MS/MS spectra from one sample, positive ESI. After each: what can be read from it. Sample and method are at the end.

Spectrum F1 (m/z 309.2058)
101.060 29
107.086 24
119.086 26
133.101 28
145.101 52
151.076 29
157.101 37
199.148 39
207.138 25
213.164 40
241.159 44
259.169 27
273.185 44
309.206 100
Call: Fragment formulas: 273.185 C18H25O2+, 241.159 C17H21O+, 213.164 C16H21+, 199.148 C15H19+, 157.101 C12H13+, 101.060 C5H9O2+. Composition C18H29O4+; not identified further. (p = 0.97). tR 450 s.

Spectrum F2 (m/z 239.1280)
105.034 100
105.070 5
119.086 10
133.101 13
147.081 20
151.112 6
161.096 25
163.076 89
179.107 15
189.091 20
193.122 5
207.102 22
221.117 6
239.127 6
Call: Fragment formulas: 207.102 C12H15O3+, 163.076 C10H11O2+, 161.096 C11H13O+, 105.034 C7H5O+. Likely formula C13H18O4 ([M+H]+, ion C13H19O4+). (p = 0.97). tR 450 s.

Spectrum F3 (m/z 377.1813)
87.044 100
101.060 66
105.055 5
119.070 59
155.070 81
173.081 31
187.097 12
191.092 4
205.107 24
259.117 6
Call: Fragment formulas: 155.070 C8H11O3+, 101.060 C5H9O2+, 87.044 C4H7O2+. Likely formula C17H28O9 ([M+H]+, ion C17H29O9+). (p = 0.99). tR 450 s.

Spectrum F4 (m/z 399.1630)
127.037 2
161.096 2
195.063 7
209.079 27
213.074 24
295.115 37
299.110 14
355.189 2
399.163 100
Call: Main product ions: 295.115 C13H20NaO6+, 209.079 C9H14NaO4+. Likely formula C17H28O9 ([M+Na]+, ion C17H28NaO9+). (p = 0.99). tR 450 s.
Structure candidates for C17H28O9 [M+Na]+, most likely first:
COC(=O)CC(C)OC(=O)CC(C)OC(=O)CC(C)OC(=O)CC(C)O (in silico) 0.15
something else 0.85

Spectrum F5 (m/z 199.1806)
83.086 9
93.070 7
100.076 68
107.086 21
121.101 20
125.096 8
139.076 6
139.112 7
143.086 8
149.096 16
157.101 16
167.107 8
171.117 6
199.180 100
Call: Assigned ions: 139.112 C9H15O+, 125.096 C8H13O+, 121.101 C9H13+, 107.086 C8H11+, 100.076 C5H10NO+, 83.086 C6H11+. Likely formula C11H22N2O ([M+H]+, ion C11H23N2O+). (p = 0.94). tR 450 s.

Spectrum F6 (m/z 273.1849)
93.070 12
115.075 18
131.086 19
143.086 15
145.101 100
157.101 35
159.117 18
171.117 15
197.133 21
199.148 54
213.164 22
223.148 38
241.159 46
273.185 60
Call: Composition C18H25O2+; not identified further. (p = 0.96). tR 451 s.

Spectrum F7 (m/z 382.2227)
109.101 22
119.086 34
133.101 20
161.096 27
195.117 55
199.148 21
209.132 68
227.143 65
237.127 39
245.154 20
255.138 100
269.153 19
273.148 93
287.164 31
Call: Main product ions: 273.148 C17H21O3+, 255.138 C17H19O2+, 209.132 C16H17+. Likely formula C20H28O6 ([M+NH4]+, ion C20H32NO6+). (p = 0.98). tR 451 s.

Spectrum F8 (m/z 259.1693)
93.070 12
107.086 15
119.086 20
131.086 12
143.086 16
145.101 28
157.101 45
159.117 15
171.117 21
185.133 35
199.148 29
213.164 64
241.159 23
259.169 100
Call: Fragment formulas: 241.159 C17H21O+, 213.164 C16H21+, 199.148 C15H19+, 185.133 C14H17+, 171.117 C13H15+, 157.101 C12H13+. Composition C17H23O2+; not identified further. (p = 1.00). tR 452 s.

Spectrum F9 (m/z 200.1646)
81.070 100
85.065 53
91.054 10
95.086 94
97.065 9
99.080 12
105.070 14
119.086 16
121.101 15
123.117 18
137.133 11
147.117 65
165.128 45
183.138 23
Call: Assigned ions: 147.117 C11H15+, 95.086 C7H11+, 85.065 C5H9O+, 81.070 C6H9+. Composition C11H22NO2+; not identified further. (p = 0.96). tR 460 s.

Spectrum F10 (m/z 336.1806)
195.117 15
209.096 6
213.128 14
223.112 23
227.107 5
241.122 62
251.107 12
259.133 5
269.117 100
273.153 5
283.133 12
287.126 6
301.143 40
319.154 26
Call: Fragment formulas: 269.117 C17H17O3+, 241.122 C16H17O2+. Likely formula C18H22O5 ([M+NH4]+, ion C18H26NO5+). (p = 1.00). tR 460 s.

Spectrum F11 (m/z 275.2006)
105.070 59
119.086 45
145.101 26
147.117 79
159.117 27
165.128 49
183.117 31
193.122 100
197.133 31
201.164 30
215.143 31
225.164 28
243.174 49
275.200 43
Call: Fragments: 243.174 C17H23O+, 193.122 C12H17O2+, 165.128 C11H17O+, 147.117 C11H15+, 119.086 C9H11+, 105.070 C8H9+. Composition C18H27O2+; not identified further. (p = 1.00). tR 463 s.

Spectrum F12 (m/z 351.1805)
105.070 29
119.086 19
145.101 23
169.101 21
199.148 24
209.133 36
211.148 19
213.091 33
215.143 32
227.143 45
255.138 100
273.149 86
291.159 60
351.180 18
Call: Likely formula C19H26O6 ([M+H]+, ion C19H27O6+). (p = 0.89). tR 466 s.

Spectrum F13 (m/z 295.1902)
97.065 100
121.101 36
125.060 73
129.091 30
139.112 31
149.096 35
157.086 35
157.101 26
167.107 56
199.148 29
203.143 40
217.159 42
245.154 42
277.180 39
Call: Peaks explained: 125.060 C7H9O2+, 97.065 C6H9O+. Composition C17H27O4+; not identified further. (p = 1.00). tR 467 s.

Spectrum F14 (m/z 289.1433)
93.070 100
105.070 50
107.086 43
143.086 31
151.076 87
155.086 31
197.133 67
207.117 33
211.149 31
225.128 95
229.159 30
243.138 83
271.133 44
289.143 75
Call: Assigned ions: 243.138 C16H19O2+, 225.128 C16H17O+, 151.076 C9H11O2+, 93.070 C7H9+. Composition C17H21O4+; not identified further. (p = 1.00). tR 468 s.

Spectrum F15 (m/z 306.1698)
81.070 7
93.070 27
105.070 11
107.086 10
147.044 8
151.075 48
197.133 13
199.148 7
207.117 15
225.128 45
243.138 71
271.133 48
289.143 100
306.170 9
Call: Peaks explained: 289.143 C17H21O4+, 243.138 C16H19O2+. Likely formula C17H20O4 ([M+NH4]+, ion C17H24NO4+). (p = 0.99). tR 468 s.

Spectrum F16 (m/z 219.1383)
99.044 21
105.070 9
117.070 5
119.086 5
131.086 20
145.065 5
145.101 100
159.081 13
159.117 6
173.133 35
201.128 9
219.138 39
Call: Peaks explained: 173.133 C13H17+, 159.081 C11H11O+, 105.070 C8H9+, 99.044 C5H7O2+. Composition C14H19O2+; not identified further. (p = 1.00). tR 468 s.

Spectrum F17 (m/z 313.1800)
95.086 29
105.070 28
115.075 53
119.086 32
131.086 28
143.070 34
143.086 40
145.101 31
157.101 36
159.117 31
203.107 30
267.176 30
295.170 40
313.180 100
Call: Fragment formulas: 295.170 C20H23O2+, 157.101 C12H13+, 143.086 C11H11+, 143.070 C7H11O3+, 119.086 C9H11+, 115.075 C6H11O2+. Ion formula probably C20H25O3+. (p = 0.52). tR 469 s.

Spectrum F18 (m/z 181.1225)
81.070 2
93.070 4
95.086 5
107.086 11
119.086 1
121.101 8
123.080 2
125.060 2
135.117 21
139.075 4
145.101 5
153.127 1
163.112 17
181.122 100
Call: Neutral losses: H2O (water) to 163.112, CH2O2 (formic acid (or H2O + CO)) to 135.117, C3H6O2 (methyl acetate or propionic acid) to 107.086. [M+H]+ of Dihydroactinidiolide (C11H16O2); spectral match. CC1(C)CCCC2(C)OC(=O)C=C12. tR 470 s.

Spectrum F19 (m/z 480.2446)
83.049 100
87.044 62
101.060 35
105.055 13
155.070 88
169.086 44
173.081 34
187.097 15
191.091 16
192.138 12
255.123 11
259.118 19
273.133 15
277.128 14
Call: Peaks explained: 173.081 C8H13O4+, 169.086 C9H13O3+, 155.070 C8H11O3+, 101.060 C5H9O2+, 87.044 C4H7O2+, 83.049 C5H7O+. Likely formula C21H34O11 ([M+NH4]+, ion C21H38NO11+). (p = 1.00). tR 470 s.

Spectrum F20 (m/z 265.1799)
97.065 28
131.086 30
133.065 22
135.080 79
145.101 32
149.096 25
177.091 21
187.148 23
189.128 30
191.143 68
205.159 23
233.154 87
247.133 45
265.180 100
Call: Peaks explained: 233.154 C15H21O2+, 135.080 C9H11O+. Likely formula C16H24O3 ([M+H]+, ion C16H25O3+). (p = 0.74). tR 471 s.

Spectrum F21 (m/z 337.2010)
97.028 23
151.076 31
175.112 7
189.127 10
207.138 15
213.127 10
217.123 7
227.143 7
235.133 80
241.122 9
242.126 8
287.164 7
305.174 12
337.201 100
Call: Assigned ions: 235.133 C14H19O3+, 207.138 C13H19O2+, 151.076 C9H11O2+, 97.028 C5H5O2+. Composition C19H29O5+; not identified further. (p = 0.99). tR 472 s.

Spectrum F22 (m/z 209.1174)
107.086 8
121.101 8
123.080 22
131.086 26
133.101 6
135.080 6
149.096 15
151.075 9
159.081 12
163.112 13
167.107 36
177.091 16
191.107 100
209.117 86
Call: Main product ions: 191.107 C12H15O2+, 167.107 C10H15O2+, 123.080 C8H11O+. Composition C12H17O3+; not identified further. (p = 1.00). tR 474 s.

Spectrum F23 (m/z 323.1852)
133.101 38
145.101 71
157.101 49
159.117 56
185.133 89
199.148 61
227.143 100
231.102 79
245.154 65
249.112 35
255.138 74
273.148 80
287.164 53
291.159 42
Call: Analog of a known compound (COC(=O)C1=CC(O)C23OC1CC2(C)CCC(C(C)C)O3); mass difference +26.0157, +C2H2. So [M+H]+ of C18H26O5. The scaffold is a hypothesis. tR 476 s.

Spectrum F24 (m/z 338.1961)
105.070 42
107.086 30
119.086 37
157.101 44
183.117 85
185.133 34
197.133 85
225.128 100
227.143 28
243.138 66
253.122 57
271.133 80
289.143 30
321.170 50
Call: Main product ions: 271.133 C17H19O3+, 225.128 C16H17O+, 197.133 C15H17+, 183.117 C14H15+. Likely formula C18H24O5 ([M+NH4]+, ion C18H28NO5+). (p = 1.00). tR 478 s.

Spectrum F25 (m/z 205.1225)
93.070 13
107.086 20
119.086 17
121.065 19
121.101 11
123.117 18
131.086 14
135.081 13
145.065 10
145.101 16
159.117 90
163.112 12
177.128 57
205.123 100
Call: Assigned ions: 177.128 C12H17O+, 159.117 C12H15+. Composition C13H17O2+; not identified further. (p = 1.00). tR 480 s.

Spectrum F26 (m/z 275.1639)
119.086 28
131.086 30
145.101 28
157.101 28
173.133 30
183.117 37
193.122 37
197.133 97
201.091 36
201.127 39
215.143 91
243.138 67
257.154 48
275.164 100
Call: Peaks explained: 257.154 C17H21O2+, 243.138 C16H19O2+, 215.143 C15H19O+, 201.127 C14H17O+, 197.133 C15H17+, 183.117 C14H15+. Composition C17H23O3+; not identified further. (p = 1.00). tR 482 s.

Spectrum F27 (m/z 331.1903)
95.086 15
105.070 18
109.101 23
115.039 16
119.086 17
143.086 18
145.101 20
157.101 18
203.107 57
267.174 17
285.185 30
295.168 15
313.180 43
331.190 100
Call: Assigned ions: 313.180 C20H25O3+, 285.185 C19H25O2+, 203.107 C13H15O2+, 109.101 C8H13+. Composition C20H27O4+; not identified further. (p = 0.99). tR 482 s.

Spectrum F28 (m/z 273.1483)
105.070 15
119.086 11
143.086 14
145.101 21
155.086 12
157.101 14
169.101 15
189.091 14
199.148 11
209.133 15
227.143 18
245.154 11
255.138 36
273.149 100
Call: Main product ions: 255.138 C17H19O2+, 227.143 C16H19O+, 169.101 C13H13+. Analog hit: parthenolide | C=C1C(=O)OC2C1CCC(C)=CCCC1(C)OC21 | [M+H-H2O]+ | delta +42.0106 | +C2H2O. Ion formula C17H21O3+. The formula is firmer than the structure. tR 484 s.

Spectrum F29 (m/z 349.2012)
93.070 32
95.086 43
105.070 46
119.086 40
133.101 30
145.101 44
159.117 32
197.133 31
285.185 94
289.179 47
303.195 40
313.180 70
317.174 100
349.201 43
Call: Peaks explained: 317.174 C19H25O4+, 285.185 C19H25O2+. Composition C20H29O5+; not identified further. (p = 1.00). tR 488 s.

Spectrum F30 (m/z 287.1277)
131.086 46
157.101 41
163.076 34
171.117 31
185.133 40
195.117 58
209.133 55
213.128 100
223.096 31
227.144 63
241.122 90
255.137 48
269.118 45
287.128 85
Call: Assigned ions: 241.122 C16H17O2+, 213.128 C15H17O+, 195.117 C15H15+. Composition C17H19O4+; not identified further. (p = 0.99). tR 489 s.

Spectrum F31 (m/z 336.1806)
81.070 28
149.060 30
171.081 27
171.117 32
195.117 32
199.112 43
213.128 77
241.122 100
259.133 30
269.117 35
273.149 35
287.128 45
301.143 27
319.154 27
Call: Fragments: 287.128 C17H19O4+, 273.149 C17H21O3+, 269.117 C17H17O3+, 241.122 C16H17O2+, 213.128 C15H17O+, 199.112 C14H15O+. Composition C18H26NO5+; not identified further. (p = 1.00). tR 490 s.

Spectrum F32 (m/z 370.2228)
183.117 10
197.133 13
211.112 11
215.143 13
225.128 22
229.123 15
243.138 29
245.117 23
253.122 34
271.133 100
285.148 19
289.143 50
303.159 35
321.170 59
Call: Fragment formulas: 321.170 C18H25O5+, 289.143 C17H21O4+, 271.133 C17H19O3+. Likely formula C19H28O6 ([M+NH4]+, ion C19H32NO6+). (p = 0.97). tR 490 s.

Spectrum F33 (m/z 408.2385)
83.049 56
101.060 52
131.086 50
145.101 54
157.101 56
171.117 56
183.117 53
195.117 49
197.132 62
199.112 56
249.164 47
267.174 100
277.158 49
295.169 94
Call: Fragment formulas: 295.169 C20H23O2+, 267.174 C19H23O+. Composition C22H34NO6+; not identified further. (p = 1.00). tR 492 s.

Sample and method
Source given for the study: environmental samples
MS platform: Q Exactive
Setting: coral reef, Moorea
Extract: solid-phase extraction (PPL)
Material: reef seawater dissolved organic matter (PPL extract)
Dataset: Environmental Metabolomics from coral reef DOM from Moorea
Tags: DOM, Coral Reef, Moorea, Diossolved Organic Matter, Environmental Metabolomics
